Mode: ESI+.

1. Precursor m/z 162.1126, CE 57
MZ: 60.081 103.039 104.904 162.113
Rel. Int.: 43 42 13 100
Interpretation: Composition C7H16NO3+; not identified further. Elutes at 7.7 min.
Peaks:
  162.113 C7H16NO3+ precursor
  103.039 C4H7O3+ (loss of C3H9N)
  60.081 C3H10N+ (loss of C4H6O3)

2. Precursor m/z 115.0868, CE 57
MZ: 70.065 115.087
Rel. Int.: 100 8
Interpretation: Composition C5H11N2O+; not identified further. Elutes at 7.7 min.
Possible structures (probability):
  3-aminopiperidin-2-one, NC1CCCNC1=O as [M+H]+, p=0.34
  Ornithine, NCCCC(N)C(=O)O as [M+H-H2O]+, p=0.28
  prolinamide, NC(=O)C1CCCN1 as [M+H]+, p=0.07
  not listed, p=0.31
Peaks:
  115.087 C5H11N2O+ precursor
  70.065 C4H8N+ (loss of CH3NO)

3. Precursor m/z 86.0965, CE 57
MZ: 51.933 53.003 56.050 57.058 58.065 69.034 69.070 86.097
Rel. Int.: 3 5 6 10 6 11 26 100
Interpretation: Composition C5H12N+; not identified further. May be an in-source fragment. Elutes at 7.7 min.
Peaks:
  86.097 C5H12N+ precursor
  69.070 C5H9+ (loss of NH3)
  58.065 C3H8N+ (loss of C2H4)
  56.050 C3H6N+ (loss of C2H6)

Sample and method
Source given for the study: Eggerthella lenta
Instrument: Thermo Q Exactive HF hybrid Orbitrap
Run details: strain: c; material: Bacterial culture supernatant; time: 56; arg group: R; chromatography: HILIC; ACQUITY UPLC BEH Amide (150 x 2.1mm,1.7um); sample: R_c_TP4i_1
Data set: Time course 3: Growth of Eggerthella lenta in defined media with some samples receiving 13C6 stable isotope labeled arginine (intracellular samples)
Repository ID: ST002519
